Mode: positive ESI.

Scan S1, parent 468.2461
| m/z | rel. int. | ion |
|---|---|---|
| 70.0651 | 100 | C4H8N+ |
| 84.0443 | 11 | C4H6NO+ |
| 86.0964 | 9 | C5H12N+ |
| 130.0497 | 14 | C5H8NO3+ |
| 147.0763 | 26 | C5H11N2O3+ |
| 227.1021 | 4 | C10H15N2O4+ |
| 229.1544 | 7 | C11H21N2O3+ |
| 244.1288 | 74 | C10H18N3O4+ |
Interpretation: Ion formula C21H34N5O7+; adduct and structure open. Class: Polypeptides. It comes off at 229 s.

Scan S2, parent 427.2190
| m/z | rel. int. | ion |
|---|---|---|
| 70.0651 | 100 | C4H8N+ |
| 84.0443 | 6 | C4H6NO+ |
| 86.0964 | 11 | C5H12N+ |
| 116.0706 | 5 | C5H10NO2+ |
| 197.1277 | 5 | C10H17N2O2+ |
| 203.1024 | 62 | C8H15N2O4+ |
| 229.1543 | 6 | C11H21N2O3+ (loss of C8H10N2O4) |
Interpretation: Likely formula C19H30N4O7 ([M+H]+, ion C19H31N4O7+). Class: Polypeptides. It comes off at 232 s.
Ranked candidates for C19H30N4O7 [M+H]+: CCC(C)C(NC(=O)C1CCC(=O)N1)C(=O)N1CCCC1C(=O)NC(CO)C(=O)O (in silico) (0.07); CC(C)CC(NC(=O)C1CCC(=O)N1)C(=O)N1CCCC1C(=O)NC(CO)C(=O)O (in silico) (0.05); none of these (0.88)

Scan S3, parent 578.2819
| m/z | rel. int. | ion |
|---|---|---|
| 56.0497 | 7 | C3H6N+ |
| 70.0651 | 100 | C4H8N+ |
| 72.0807 | 14 | C4H10N+ |
| 84.0443 | 70 | C4H6NO+ |
| 84.0807 | 4 |  |
| 86.0964 | 10 | C5H12N+ |
| 88.0394 | 6 | C3H6NO2+ |
| 99.0551 | 5 | C4H7N2O+ |
| 102.0549 | 61 | C4H8NO2+ |
| 120.0807 | 88 | C8H10N+ |
| 130.0498 | 21 | C5H8NO3+ |
| 139.0500 | 4 | C6H7N2O2+ |
| 141.0658 | 4 |  |
| 159.0764 | 5 | C6H11N2O3+ |
| 166.0863 | 15 | C9H12NO2+ |
| 170.0446 | 24 | C7H8NO4+ |
| 181.0602 | 12 | C8H9N2O3+ |
| 183.1130 | 7 | C9H15N2O2+ |
| 187.0712 | 59 | C7H11N2O4+ |
| 201.1232 | 16 | C9H17N2O3+ |
| 203.1024 | 56 | C8H15N2O4+ |
| 209.0554 | 5 | C9H9N2O4+ |
| 215.1391 | 8 | C10H19N2O3+ |
| 227.0659 | 14 | C9H11N2O5+ |
| 229.1174 | 9 | C10H17N2O4+ |
| 231.1125 | 4 | C13H15N2O2+ |
| 238.0824 | 4 |  |
| 277.1178 | 6 | C14H17N2O4+ |
| 284.0879 | 5 | C11H14N3O6+ |
| 302.0973 | 3 |  |
| 334.1378 | 5 |  |
| 350.1700 | 12 | C17H24N3O5+ |
| 367.1239 | 7 | C15H19N4O7+ |
| 385.1355 | 8 | C15H21N4O8+ (loss of C12H19NO) |
| 395.1186 | 11 | C16H19N4O8+ (loss of C11H21NO) |
| 413.1294 | 17 | C16H21N4O9+ (loss of C11H19N) |
Interpretation: Likely formula C27H39N5O9 ([M+H]+, ion C27H40N5O9+). Class: Polypeptides. It comes off at 229 s.

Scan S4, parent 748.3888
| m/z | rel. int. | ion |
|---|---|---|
| 70.0651 | 30 | C4H8N+ |
| 84.0443 | 7 | C4H6NO+ |
| 84.0807 | 59 | C5H10N+ |
| 88.0392 | 4 |  |
| 102.0548 | 6 | C4H8NO2+ |
| 120.0807 | 44 | C8H10N+ |
| 129.1021 | 100 | C6H13N2O+ |
| 181.0608 | 5 | C8H9N2O3+ |
| 217.0816 | 14 | C8H13N2O5+ |
| 229.1544 | 7 | C11H21N2O3+ |
| 245.0763 | 11 | C9H13N2O6+ |
| 276.1703 | 13 | C15H22N3O2+ |
| 392.1446 | 9 |  |
| 520.2402 | 4 |  |
| 748.3859 | 28 | C35H54N7O11+ precursor |
Interpretation: Likely formula C35H53N7O11 ([M+H]+, ion C35H54N7O11+). Class: Polypeptides. It comes off at 236 s.

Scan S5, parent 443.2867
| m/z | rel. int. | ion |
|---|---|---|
| 70.0652 | 100 | C4H8N+ |
| 74.0599 | 5 | C3H8NO+ |
| 86.0963 | 13 | C5H12N+ |
| 101.0709 | 4 | C4H9N2O+ |
| 142.1225 | 3 |  |
| 187.1440 | 14 | C9H19N2O2+ |
| 215.1391 | 3 |  |
| 229.1544 | 82 | C11H21N2O3+ |
Interpretation: Likely formula C21H38N4O6 ([M+H]+, ion C21H39N4O6+). It comes off at 251 s.

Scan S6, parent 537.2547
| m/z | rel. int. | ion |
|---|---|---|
| 70.0652 | 20 | C4H8N+ |
| 84.0444 | 32 | C4H6NO+ |
| 86.0964 | 26 | C5H12N+ |
| 102.0549 | 20 | C4H8NO2+ |
| 120.0808 | 100 | C8H10N+ |
| 129.0657 | 5 | C5H9N2O2+ |
| 132.1019 | 5 | C6H14NO2+ |
| 167.0810 | 6 | C8H11N2O2+ |
| 195.0764 | 3 |  |
| 213.0868 | 4 |  |
| 215.1398 | 5 | C10H19N2O3+ |
| 231.0961 | 7 |  |
| 241.0816 | 4 | C10H13N2O5+ |
| 259.0920 | 9 | C10H15N2O6+ |
| 279.1702 | 22 | C15H23N2O3+ |
| 312.1916 | 4 | C15H26N3O4+ |
| 388.1492 | 5 | C19H22N3O6+ (loss of C6H15NO3) |
Interpretation: Likely formula C25H36N4O9 ([M+H]+, ion C25H37N4O9+). Class: Polypeptides. It comes off at 248 s.
Ranked candidates for C25H36N4O9 [M+H]+: CCC(C)C(NC(=O)C(Cc1ccccc1)NC(=O)C(CCC(=O)O)NC(=O)C(N)CCC(=O)O)C(=O)O (in silico) (0.11); none of these (0.89)

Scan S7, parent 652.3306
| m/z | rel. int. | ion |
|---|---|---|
| 56.0497 | 5 | C3H6N+ |
| 70.0652 | 73 | C4H8N+ |
| 74.0600 | 20 | C3H8NO+ |
| 84.0443 | 16 | C4H6NO+ |
| 84.0808 | 7 | C5H10N+ |
| 86.0964 | 100 | C5H12N+ |
| 88.0394 | 4 | C3H6NO2+ |
| 102.0550 | 7 | C4H8NO2+ |
| 110.0713 | 7 | C5H8N3+ |
| 113.0706 | 9 | C5H9N2O+ |
| 115.0867 | 21 | C5H11N2O+ |
| 120.0806 | 22 | C8H10N+ |
| 127.0864 | 5 | C6H11N2O+ |
| 129.0661 | 10 | C5H9N2O2+ |
| 129.1020 | 8 | C6H13N2O+ |
| 136.0755 | 16 | C8H10NO+ |
| 145.0609 | 4 | C5H9N2O3+ |
| 155.0818 | 5 | C7H11N2O2+ |
| 166.0863 | 5 | C9H12NO2+ |
| 171.0761 | 11 | C7H11N2O3+ |
| 181.0611 | 4 |  |
| 187.1066 | 4 |  |
| 189.0869 | 10 | C7H13N2O4+ |
| 201.1236 | 8 | C9H17N2O3+ |
| 217.0813 | 17 | C8H13N2O5+ |
| 228.1705 | 5 | C11H22N3O2+ |
| 271.1757 | 7 | C12H23N4O3+ |
| 289.1180 | 4 |  |
| 306.1447 | 9 | C15H20N3O4+ |
| 323.1700 | 10 |  |
| 330.1655 | 19 | C14H24N3O6+ |
| 419.2259 | 4 |  |
| 470.2224 | 15 |  |
| 487.2543 | 6 |  |
| 609.3198 | 5 |  |
| 635.2974 | 5 |  |
Interpretation: Likely formula C29H45N7O10 ([M+H]+, ion C29H46N7O10+). Class: Carboxylic acids and derivatives. It comes off at 250 s.

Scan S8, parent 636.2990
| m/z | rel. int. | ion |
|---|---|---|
| 56.0497 | 5 | C3H6N+ |
| 70.0288 | 5 | C3H4NO+ |
| 70.0651 | 20 | C4H8N+ |
| 83.0605 | 9 | C4H7N2+ |
| 84.0444 | 100 | C4H6NO+ |
| 86.0964 | 70 | C5H12N+ |
| 87.0553 | 5 | C3H7N2O+ |
| 88.0392 | 10 | C3H6NO2+ |
| 101.0709 | 75 | C4H9N2O+ |
| 120.0808 | 30 | C8H10N+ |
| 138.0912 | 4 | C8H12NO+ |
| 141.1023 | 13 | C7H13N2O+ |
| 156.1018 | 10 | C8H14NO2+ |
| 166.0863 | 14 | C9H12NO2+ |
| 175.0874 | 5 | C10H11N2O+ |
| 181.0607 | 11 | C8H9N2O3+ |
| 183.1125 | 6 | C9H15N2O2+ |
| 198.0869 | 5 | C8H12N3O3+ |
| 200.0701 | 8 | C12H10NO2+ |
| 201.1233 | 78 | C9H17N2O3+ |
| 209.0554 | 5 | C9H9N2O4+ |
| 225.0992 | 6 |  |
| 226.0823 | 11 | C9H12N3O4+ |
| 229.1182 | 24 | C10H17N2O4+ |
| 243.1086 | 13 | C9H15N4O4+ |
| 244.0925 | 6 | C9H14N3O5+ |
| 246.1438 | 5 |  |
| 280.1291 | 12 | C13H18N3O4+ |
| 328.1290 | 5 | C17H18N3O4+ |
| 357.1761 | 19 |  |
| 390.1760 | 10 |  |
| 391.1596 | 9 |  |
| 408.1870 | 11 |  |
| 471.2175 | 7 |  |
| 472.2030 | 12 | C19H30N5O9+ (loss of C9H12N2O) |
| 619.2724 | 5 | C28H39N6O10+ (loss of NH3) |
Interpretation: Likely formula C28H41N7O10 ([M+H]+, ion C28H42N7O10+). Class: Polypeptides. It comes off at 234 s.
Ranked candidates for C28H41N7O10 [M+H]+: CC(C)CC(NC(=O)C(N)CC(=O)O)C(=O)NC(CCC(N)=O)C(=O)NC(CC(N)=O)C(=O)NC(Cc1ccccc1)C(=O)O (in silico) (0.20); none of these (0.80)

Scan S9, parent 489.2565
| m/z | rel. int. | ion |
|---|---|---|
| 69.0700 | 4 | C5H9+ |
| 70.0652 | 7 | C4H8N+ |
| 84.0443 | 27 | C4H6NO+ |
| 86.0964 | 100 | C5H12N+ |
| 88.0393 | 13 | C3H6NO2+ |
| 102.0550 | 15 | C4H8NO2+ |
| 129.0658 | 4 |  |
| 132.1019 | 13 | C6H14NO2+ |
| 141.0657 | 3 |  |
| 170.1174 | 3 |  |
| 197.1284 | 17 | C10H17N2O2+ |
| 201.1232 | 12 | C9H17N2O3+ |
| 215.1388 | 21 | C10H19N2O3+ |
| 217.0816 | 3 |  |
| 225.1231 | 10 | C11H17N2O3+ |
| 229.1184 | 4 | C10H17N2O4+ |
| 243.1338 | 8 | C11H19N2O4+ |
| 245.0765 | 7 | C9H13N2O6+ |
| 245.1857 | 4 | C12H25N2O3+ |
| 247.1286 | 22 | C10H19N2O5+ |
| 340.1496 | 10 | C15H22N3O6+ (loss of C6H15NO3) |
| 358.1605 | 4 | C15H24N3O7+ (loss of C6H13NO2) |
Interpretation: Likely formula C21H36N4O9 ([M+H]+, ion C21H37N4O9+). Class: Polypeptides. It comes off at 244 s.

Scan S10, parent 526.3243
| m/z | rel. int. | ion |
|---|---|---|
| 56.0498 | 4 | C3H6N+ |
| 70.0652 | 100 | C4H8N+ |
| 72.0808 | 9 | C4H10N+ |
| 74.0600 | 11 | C3H8NO+ |
| 84.0808 | 6 | C5H10N+ |
| 86.0965 | 4 | C5H12N+ |
| 98.0600 | 5 | C5H8NO+ |
| 104.0529 | 4 |  |
| 126.0551 | 4 |  |
| 129.1022 | 5 | C6H13N2O+ |
| 130.0651 | 4 |  |
| 169.1334 | 14 | C9H17N2O+ |
| 171.1127 | 18 | C8H15N2O2+ |
| 197.1284 | 10 | C10H17N2O2+ |
| 199.1076 | 15 | C9H15N2O3+ |
| 328.2231 | 11 | C16H30N3O4+ (loss of C9H14N2O3) |
| 395.2282 | 5 | C19H31N4O5+ (loss of C6H13NO2) |
| 425.2748 | 7 | C21H37N4O5+ (loss of C4H7NO2) |
| 526.3234 | 17 | C25H44N5O7+ precursor |
Interpretation: Likely formula C25H43N5O7 ([M+H]+, ion C25H44N5O7+). Class: Polypeptides. It comes off at 244 s.

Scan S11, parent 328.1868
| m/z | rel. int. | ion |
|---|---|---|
| 55.0545 | 6 | C4H7+ |
| 72.0808 | 100 | C4H10N+ |
| 84.0443 | 22 | C4H6NO+ |
| 118.0862 | 54 | C5H12NO2+ |
| 138.0912 | 4 |  |
| 183.1128 | 30 | C9H15N2O2+ (loss of C6H11NO3) |
| 211.1075 | 6 | C10H15N2O3+ (loss of C5H11NO2) |
Interpretation: Likely formula C15H25N3O5 ([M+H]+, ion C15H26N3O5+). It comes off at 232 s.
Ranked candidates: CC(C)C(NC(=O)C(NC(=O)C1CCC(=O)N1)C(C)C)C(=O)O as [M+H]+ (in silico) (0.19); Glu-Val-Val, CC(C)C(NC(=O)C(NC(=O)C(N)CCC(=O)O)C(C)C)C(=O)O as [M+H-H2O]+ (0.11); none of these (0.70)

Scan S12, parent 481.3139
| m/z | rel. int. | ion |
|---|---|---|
| 55.0544 | 4 |  |
| 56.0497 | 6 | C3H6N+ |
| 70.0652 | 22 | C4H8N+ |
| 72.0808 | 57 | C4H10N+ |
| 74.0600 | 9 | C3H8NO+ |
| 83.0603 | 6 | C4H7N2+ |
| 84.0443 | 4 | C4H6NO+ |
| 84.0808 | 41 | C5H10N+ |
| 86.0964 | 26 | C5H12N+ |
| 93.0446 | 6 | C5H5N2+ |
| 95.0603 | 6 | C5H7N2+ |
| 104.0528 | 4 |  |
| 110.0713 | 100 | C5H8N3+ |
| 120.0808 | 9 | C8H10N+ |
| 129.0658 | 4 | C5H9N2O2+ |
| 129.1022 | 20 | C6H13N2O+ |
| 138.0661 | 5 | C6H8N3O+ |
| 166.0863 | 3 |  |
| 171.0767 | 6 | C7H11N2O3+ |
| 178.1339 | 25 | C10H16N3+ |
| 189.0867 | 5 | C7H13N2O4+ |
| 217.0818 | 14 | C8H13N2O5+ |
| 223.1550 | 25 | C11H19N4O+ |
| 251.1498 | 43 | C12H19N4O2+ |
| 265.1548 | 7 | C14H21N2O3+ |
| 316.1500 | 7 |  |
| 332.2068 | 9 | C17H26N5O2+ (loss of C6H15NO3) |
| 350.2174 | 10 | C17H28N5O3+ (loss of C6H13NO2) |
| 481.3126 | 28 | C23H41N6O5+ precursor |
Interpretation: Likely formula C23H40N6O5 ([M+H]+, ion C23H41N6O5+). It comes off at 235 s.

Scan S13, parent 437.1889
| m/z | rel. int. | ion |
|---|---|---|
| 55.0545 | 6 | C4H7+ |
| 56.0497 | 26 | C3H6N+ |
| 57.0701 | 13 | C4H9+ |
| 61.0108 | 28 | C2H5S+ |
| 70.0651 | 44 | C4H8N+ |
| 72.0808 | 55 | C4H10N+ |
| 74.0601 | 3 |  |
| 84.0442 | 4 | C4H6NO+ |
| 84.0809 | 20 | C5H10N+ |
| 86.0965 | 9 | C5H12N+ |
| 91.0544 | 3 |  |
| 104.0528 | 71 | C4H10NS+ |
| 110.0714 | 29 | C5H8N3+ |
| 110.0964 | 13 | C7H12N+ |
| 113.0710 | 12 | C5H9N2O+ |
| 120.0804 | 12 | C8H10N+ |
| 129.1022 | 15 | C6H13N2O+ |
| 133.0318 | 5 | C5H9O2S+ |
| 136.0756 | 30 | C8H10NO+ |
| 150.0582 | 16 | C5H12NO2S+ |
| 155.1180 | 6 | C8H15N2O+ |
| 158.0999 | 67 | C8H16NS+ |
| 159.0764 | 8 | C6H11N2O3+ |
| 162.1024 | 5 | C9H12N3+ |
| 166.0612 | 4 |  |
| 173.1287 | 4 |  |
| 203.1212 | 100 | C9H19N2OS+ |
| 207.0797 | 28 |  |
| 207.1236 | 3 |  |
| 231.0930 | 3 |  |
| 231.1160 | 59 | C10H19N2O2S+ |
| 235.1186 | 17 |  |
| 281.1490 | 5 | C14H21N2O4+ (loss of C3H12N2OS2) |
| 288.1375 | 8 | C12H22N3O3S+ (loss of C5H11NO2S) |
| 306.1492 | 6 |  |
| 437.1909 | 5 | C17H33N4O5S2+ precursor |
Interpretation: Likely formula C17H32N4O5S2 ([M+H]+, ion C17H33N4O5S2+). Class: Polypeptides. It comes off at 225 s.
Ranked candidates for C17H32N4O5S2 [M+H]+: CSCCC(N)C(=O)NC(C(=O)NCC(=O)NC(CCSC)C(=O)O)C(C)C (in silico) (0.23); none of these (0.77)

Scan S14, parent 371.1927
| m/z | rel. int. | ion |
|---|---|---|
| 70.0651 | 5 | C4H8N+ |
| 84.0444 | 100 | C4H6NO+ |
| 86.0964 | 50 | C5H12N+ |
| 129.0658 | 40 | C5H9N2O2+ |
| 132.1019 | 25 | C6H14NO2+ |
| 167.0813 | 3 |  |
| 195.0762 | 7 | C9H11N2O3+ (loss of C7H16N2O3) |
| 197.1284 | 8 | C10H17N2O2+ (loss of C6H10N2O4) |
| 212.1028 | 14 | C9H14N3O3+ (loss of C7H13NO3) |
| 223.0710 | 4 |  |
| 240.0976 | 36 | C10H14N3O4+ (loss of C6H13NO2) |
| 243.1336 | 8 | C11H19N2O4+ (loss of C5H8N2O2) |
| 354.1656 | 5 | C16H24N3O6+ (loss of NH3) |
Interpretation: Likely formula C16H26N4O6 ([M+H]+, ion C16H27N4O6+). It comes off at 224 s.
Ranked candidates for C16H26N4O6 [M+H]+: CC(C)CC(NC(=O)C(CCC(N)=O)NC(=O)C1CCC(=O)N1)C(=O)O (in silico) (0.09); CCC(C)C(NC(=O)C(CCC(N)=O)NC(=O)C1CCC(=O)N1)C(=O)O (in silico) (0.03); none of these (0.88)

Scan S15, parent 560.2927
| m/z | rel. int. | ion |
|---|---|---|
| 70.0652 | 60 | C4H8N+ |
| 72.0808 | 13 | C4H10N+ |
| 84.0444 | 22 | C4H6NO+ |
| 84.0808 | 4 |  |
| 86.0964 | 100 | C5H12N+ |
| 88.0393 | 10 | C3H6NO2+ |
| 101.0709 | 5 | C4H9N2O+ |
| 102.0550 | 24 | C4H8NO2+ |
| 120.0804 | 5 | C8H10N+ |
| 127.0859 | 3 |  |
| 132.1018 | 16 | C6H14NO2+ |
| 138.0910 | 4 | C8H12NO+ |
| 141.1022 | 9 | C7H13N2O+ |
| 155.0819 | 7 | C7H11N2O2+ |
| 156.1017 | 9 | C8H14NO2+ |
| 173.0921 | 3 |  |
| 183.1128 | 4 |  |
| 187.1080 | 3 |  |
| 201.0858 | 6 |  |
| 201.1232 | 75 | C9H17N2O3+ |
| 203.1381 | 5 | C9H19N2O3+ |
| 229.1182 | 28 | C10H17N2O4+ |
| 314.1733 | 4 |  |
| 316.1145 | 4 |  |
| 332.1817 | 4 | C14H26N3O6+ |
| 344.1452 | 8 | C14H22N3O7+ |
| 358.1603 | 18 | C15H24N3O7+ |
| 429.1970 | 11 | C18H29N4O8+ (loss of C6H13NO2) |
Interpretation: Likely formula C24H41N5O10 ([M+H]+, ion C24H42N5O10+). It comes off at 247 s.

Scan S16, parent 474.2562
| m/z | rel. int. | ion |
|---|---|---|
| 69.0697 | 9 | C5H9+ |
| 70.0287 | 4 | C3H4NO+ |
| 70.0651 | 28 | C4H8N+ |
| 72.0807 | 4 | C4H10N+ |
| 74.0600 | 4 |  |
| 85.0396 | 6 | C3H5N2O+ |
| 86.0964 | 100 | C5H12N+ |
| 87.0552 | 15 | C3H7N2O+ |
| 88.0391 | 11 | C3H6NO2+ |
| 98.0236 | 4 |  |
| 110.0233 | 3 |  |
| 120.0810 | 3 |  |
| 127.0501 | 5 | C5H7N2O2+ |
| 129.1019 | 4 |  |
| 132.1019 | 4 | C6H14NO2+ |
| 141.1022 | 12 | C7H13N2O+ |
| 143.1181 | 6 | C7H15N2O+ |
| 145.0607 | 4 |  |
| 156.1016 | 5 | C8H14NO2+ |
| 166.0863 | 5 | C9H12NO2+ |
| 173.0557 | 7 | C6H9N2O4+ |
| 183.1127 | 5 | C9H15N2O2+ |
| 185.0556 | 3 |  |
| 187.1084 | 4 |  |
| 200.1389 | 6 | C9H18N3O2+ |
| 201.1235 | 29 | C9H17N2O3+ |
| 212.0912 | 4 | C10H14NO4+ |
| 228.1340 | 7 | C10H18N3O3+ |
| 229.1177 | 15 | C10H17N2O4+ |
| 230.0769 | 21 | C8H12N3O5+ |
| 245.1852 | 6 | C12H25N2O3+ |
| 246.1445 | 22 | C10H20N3O4+ |
| 285.1558 | 4 | C12H21N4O4+ (loss of C8H15NO4) |
| 315.1674 | 8 |  |
| 343.1606 | 17 | C14H23N4O6+ (loss of C6H13NO2) |
| 344.1451 | 7 | C14H22N3O7+ (loss of C6H14N2O) |
Interpretation: Likely formula C20H35N5O8 ([M+H]+, ion C20H36N5O8+). It comes off at 242 s.

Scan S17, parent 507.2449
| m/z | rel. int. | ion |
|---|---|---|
| 70.0652 | 100 | C4H8N+ |
| 84.0443 | 3 |  |
| 84.0807 | 6 | C5H10N+ |
| 85.0394 | 4 |  |
| 86.0965 | 12 | C5H12N+ |
| 120.0808 | 11 | C8H10N+ |
| 129.1022 | 5 | C6H13N2O+ |
| 135.0680 | 3 |  |
| 136.0758 | 17 | C8H10NO+ |
| 146.0598 | 6 | C9H8NO+ |
| 159.0923 | 3 |  |
| 229.1544 | 65 | C11H21N2O3+ |
| 251.1012 | 7 |  |
Interpretation: Ion formula C24H35N4O8+; adduct and structure open. Class: Polypeptides. It comes off at 238 s.

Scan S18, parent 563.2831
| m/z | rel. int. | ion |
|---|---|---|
| 70.0652 | 100 | C4H8N+ |
| 72.0807 | 11 | C4H10N+ |
| 84.0807 | 4 |  |
| 86.0963 | 6 | C5H12N+ |
| 87.0553 | 4 |  |
| 115.0504 | 3 |  |
| 127.0865 | 4 |  |
| 157.0973 | 8 | C7H13N2O2+ |
| 159.1127 | 3 |  |
| 167.0815 | 15 | C8H11N2O2+ |
| 185.0923 | 6 | C8H13N2O3+ |
| 224.1027 | 3 |  |
| 281.1237 | 9 |  |
| 352.1975 | 3 |  |
| 370.2086 | 3 |  |
| 380.1926 | 22 | C17H26N5O5+ (loss of C9H13NO3) |
| 398.2030 | 8 | C17H28N5O6+ (loss of C9H11NO2) |
| 449.2379 | 4 | C22H33N4O6+ (loss of C4H6N2O2) |
Interpretation: Likely formula C26H38N6O8 ([M+H]+, ion C26H39N6O8+). It comes off at 243 s.

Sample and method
Organism or sample type: Homo sapiens
Mass spectrometer: Q Exactive
Treatment: before Trikafta
Clinical group: cystic fibrosis
Study: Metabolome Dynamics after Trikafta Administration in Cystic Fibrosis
